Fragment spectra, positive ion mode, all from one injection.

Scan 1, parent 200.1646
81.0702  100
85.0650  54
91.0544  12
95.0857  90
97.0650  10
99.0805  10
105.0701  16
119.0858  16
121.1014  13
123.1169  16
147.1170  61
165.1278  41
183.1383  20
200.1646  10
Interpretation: Composition C11H22NO2+; not identified further. RT = 7.6 min.
Fragment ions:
81.0702 C6H9+ loss of C5H13NO2
85.0650 C5H9O+ loss of C6H13NO
91.0544 C7H7+ loss of C4H15NO2
95.0857 C7H11+ loss of C4H11NO2
97.0650 C6H9O+ loss of C5H13NO
99.0805 C6H11O+ loss of C5H11NO
105.0701 C8H9+ loss of C3H13NO2
119.0858 C9H11+ loss of C2H11NO2
121.1014 C9H13+ loss of C2H9NO2
123.1169 C9H15+ loss of C2H7NO2
147.1170 C11H15+ loss of 2 H2O + NH3
165.1278 C11H17O+ loss of H2O + NH3
183.1383 C11H19O2+ loss of NH3
200.1646 precursor

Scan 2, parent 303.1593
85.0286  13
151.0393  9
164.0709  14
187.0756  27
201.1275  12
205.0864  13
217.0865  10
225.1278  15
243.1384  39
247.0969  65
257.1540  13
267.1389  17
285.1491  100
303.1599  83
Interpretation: Composition C18H23O4+; not identified further. RT = 7.5 min.
Fragment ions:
85.0286 C4H5O2+
151.0393 C8H7O3+ loss of C10H16O
187.0756 C12H11O2+ loss of C6H12O2
201.1275 C14H17O+ loss of C4H6O3
205.0864 C12H13O3+ loss of C6H10O
217.0865 C13H13O3+ loss of C5H10O
225.1278 C16H17O+ loss of C2H6O3
243.1384 C16H19O2+ loss of C2H4O2
247.0969 C14H15O4+ loss of C4H8
257.1540 C17H21O2+ loss of CH2O2
267.1389 C18H19O2+ loss of 2 H2O
285.1491 C18H21O3+ loss of H2O
303.1599 precursor

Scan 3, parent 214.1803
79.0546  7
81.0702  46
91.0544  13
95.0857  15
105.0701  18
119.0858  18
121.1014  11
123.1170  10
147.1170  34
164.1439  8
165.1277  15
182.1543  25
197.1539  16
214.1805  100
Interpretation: Composition C12H24NO2+; not identified further. RT = 7.5 min.
Fragment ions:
79.0546 C6H7+ loss of C6H17NO2
81.0702 C6H9+ loss of C6H15NO2
91.0544 C7H7+ loss of C5H17NO2
95.0857 C7H11+ loss of C5H13NO2
105.0701 C8H9+ loss of C4H15NO2
119.0858 C9H11+ loss of C3H13NO2
121.1014 C9H13+ loss of C3H11NO2
123.1170 C9H15+ loss of C3H9NO2
147.1170 C11H15+ loss of CH9NO2
164.1439 C11H18N+ loss of CH6O2
165.1277 C11H17O+ loss of CH7NO
182.1543 C11H20NO+ loss of CH4O
197.1539 C12H21O2+ loss of NH3
214.1805 precursor

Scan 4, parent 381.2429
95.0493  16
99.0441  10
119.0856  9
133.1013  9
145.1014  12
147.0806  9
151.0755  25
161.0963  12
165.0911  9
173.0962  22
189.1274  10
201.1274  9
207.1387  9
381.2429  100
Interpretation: Composition C25H33O3+; not identified further. RT = 7.6 min.
Fragment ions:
95.0493 C6H7O+
99.0441 C5H7O2+
119.0856 C9H11+
133.1013 C10H13+
145.1014 C11H13+
147.0806 C10H11O+
151.0755 C9H11O2+
161.0963 C11H13O+
165.0911 C10H13O2+
173.0962 C12H13O+
189.1274 C13H17O+ loss of C12H16O2
201.1274 C14H17O+ loss of C11H16O2
207.1387 C13H19O2+ loss of C12H14O
381.2429 precursor

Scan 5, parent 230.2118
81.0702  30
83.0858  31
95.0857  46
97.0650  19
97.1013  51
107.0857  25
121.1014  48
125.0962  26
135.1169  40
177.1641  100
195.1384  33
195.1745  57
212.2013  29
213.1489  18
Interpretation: Composition C13H28NO2+; not identified further. Likely class: Fatty Acyls. RT = 7.4 min.
Fragment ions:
81.0702 C6H9+ loss of C7H19NO2
83.0858 C6H11+ loss of C7H17NO2
95.0857 C7H11+ loss of C6H17NO2
97.0650 C6H9O+ loss of C7H19NO
97.1013 C7H13+ loss of C6H15NO2
107.0857 C8H11+ loss of C5H17NO2
121.1014 C9H13+ loss of C4H15NO2
125.0962 C8H13O+ loss of C5H15NO
135.1169 C10H15+ loss of C3H13NO2
177.1641 C13H21+ loss of 2 H2O + NH3
195.1745 C13H23O+ loss of H2O + NH3
212.2013 C13H26NO+ loss of H2O

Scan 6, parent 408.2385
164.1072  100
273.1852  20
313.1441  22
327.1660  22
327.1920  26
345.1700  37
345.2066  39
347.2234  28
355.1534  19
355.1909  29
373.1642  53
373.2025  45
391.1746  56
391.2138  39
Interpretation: Composition C22H34NO6+; not identified further. RT = 7.5 min.
Fragment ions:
164.1072 C10H14NO+
273.1852 C18H25O2+ loss of C4H9NO4
313.1441 C19H21O4+ loss of C3H13NO2
345.1700 C20H25O5+ loss of C2H9NO
345.2066 C21H29O4+ loss of CH5NO2
355.1909 C22H27O4+ loss of 2 H2O + NH3
373.2025 C22H29O5+ loss of H2O + NH3

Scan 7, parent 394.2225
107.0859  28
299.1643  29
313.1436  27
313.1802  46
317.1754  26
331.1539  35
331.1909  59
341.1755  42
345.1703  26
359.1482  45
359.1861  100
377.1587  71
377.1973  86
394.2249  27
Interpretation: Likely formula C21H28O6 ([M+NH4]+, ion C21H32NO6+). RT = 7.4 min.
Fragment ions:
107.0859 C8H11+
299.1643 C19H23O3+ loss of C2H9NO3
313.1436 C19H21O4+ loss of C2H11NO2
313.1802 C20H25O3+ loss of CH7NO3
317.1754 C19H25O4+ loss of C2H7NO2
331.1539 C19H23O5+ loss of C2H9NO
331.1909 C20H27O4+ loss of CH5NO2
341.1755 C21H25O4+ loss of 2 H2O + NH3
345.1703 C20H25O5+ loss of CH7NO
359.1861 C21H27O5+ loss of H2O + NH3
377.1973 C21H29O6+ loss of NH3
394.2249 precursor

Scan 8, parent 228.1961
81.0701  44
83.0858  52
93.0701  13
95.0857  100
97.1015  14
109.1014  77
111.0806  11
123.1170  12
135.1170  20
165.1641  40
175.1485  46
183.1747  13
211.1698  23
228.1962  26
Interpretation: Composition C13H26NO2+; not identified further. Likely class: Fatty Acyls. RT = 7.5 min.
Fragment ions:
81.0701 C6H9+ loss of C7H17NO2
83.0858 C6H11+ loss of C7H15NO2
93.0701 C7H9+ loss of C6H17NO2
95.0857 C7H11+ loss of C6H15NO2
97.1015 C7H13+ loss of C6H13NO2
109.1014 C8H13+ loss of C5H13NO2
111.0806 C7H11O+ loss of C6H15NO
123.1170 C9H15+ loss of C4H11NO2
135.1170 C10H15+ loss of C3H11NO2
165.1641 C12H21+ loss of CH5NO2
175.1485 C13H19+ loss of 2 H2O + NH3
183.1747 C12H23O+ loss of CH3NO
211.1698 C13H23O2+ loss of NH3
228.1962 precursor

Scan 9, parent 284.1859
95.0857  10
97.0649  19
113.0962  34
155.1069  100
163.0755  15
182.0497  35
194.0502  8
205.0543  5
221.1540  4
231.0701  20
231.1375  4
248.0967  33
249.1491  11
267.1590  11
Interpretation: Likely formula C15H22O4 ([M+NH4]+, ion C15H26NO4+). RT = 7.5 min.
Fragment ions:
95.0857 C7H11+ loss of C8H15NO4
97.0649 C6H9O+ loss of C9H17NO3
113.0962 C7H13O+ loss of C8H13NO3
155.1069 C9H15O2+ loss of C6H11NO2
231.1375 C15H19O2+ loss of 2 H2O + NH3
249.1491 C15H21O3+ loss of H2O + NH3
267.1590 C15H23O4+ loss of NH3

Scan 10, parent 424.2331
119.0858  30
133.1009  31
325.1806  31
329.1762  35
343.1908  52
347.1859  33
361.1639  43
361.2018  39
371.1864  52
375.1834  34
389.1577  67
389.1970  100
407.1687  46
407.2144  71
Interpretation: Likely formula C22H30O7 ([M+NH4]+, ion C22H34NO7+). RT = 7.4 min.
Fragment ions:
119.0858 C9H11+
133.1009 C10H13+
325.1806 C21H25O3+ loss of CH9NO4
329.1762 C20H25O4+ loss of C2H9NO3
343.1908 C21H27O4+ loss of CH7NO3
347.1859 C20H27O5+ loss of C2H7NO2
361.1639 C20H25O6+ loss of C2H9NO
361.2018 C21H29O5+ loss of CH5NO2
371.1864 C22H27O5+ loss of 2 H2O + NH3
389.1970 C22H29O6+ loss of H2O + NH3

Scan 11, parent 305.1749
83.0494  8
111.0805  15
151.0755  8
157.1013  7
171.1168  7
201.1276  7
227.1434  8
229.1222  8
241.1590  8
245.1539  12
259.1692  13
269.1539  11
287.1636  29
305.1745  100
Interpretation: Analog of parthenolide (C=C1C(=O)OC2C1CCC(C)=CCCC1(C)OC21); mass difference +56.0262, +C3H4O. That gives C18H24O4 ([M+H]+). The scaffold is a hypothesis. RT = 7.5 min.
Fragment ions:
111.0805 C7H11O+ loss of C11H14O3
151.0755 C9H11O2+ loss of C9H14O2
157.1013 C12H13+ loss of C6H12O4
171.1168 C13H15+ loss of C5H10O4
201.1276 C14H17O+ loss of C4H8O3
227.1434 C16H19O+ loss of C2H6O3
229.1222 C15H17O2+ loss of C3H8O2
241.1590 C17H21O+ loss of CH2O2 + H2O
245.1539 C16H21O2+ loss of C2H4O2
259.1692 C17H23O2+ loss of CH2O2
269.1539 C18H21O2+ loss of 2 H2O
287.1636 C18H23O3+ loss of H2O
305.1745 precursor

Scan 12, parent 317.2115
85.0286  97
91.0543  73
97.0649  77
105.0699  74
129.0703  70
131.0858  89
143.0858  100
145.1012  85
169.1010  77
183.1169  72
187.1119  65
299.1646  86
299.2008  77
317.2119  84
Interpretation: Composition C20H29O3+; not identified further. RT = 7.5 min.
Fragment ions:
85.0286 C4H5O2+
91.0543 C7H7+
97.0649 C6H9O+
105.0699 C8H9+
129.0703 C10H9+ loss of C10H20O3
131.0858 C10H11+ loss of C10H18O3
143.0858 C11H11+ loss of C9H18O3
145.1012 C11H13+ loss of C9H16O3
169.1010 C13H13+ loss of C7H16O3
183.1169 C14H15+ loss of C6H14O3
187.1119 C13H15O+ loss of C7H14O2
299.2008 C20H27O2+ loss of H2O
317.2119 precursor

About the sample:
Source given for the study: Ocean Environmental Samples
Mass spectrometer: Q Exactive
Method: Q Exactive
Dataset: 220420 EcoHABMBARI0421 EnvMetabOrbi
Keywords: Ocean
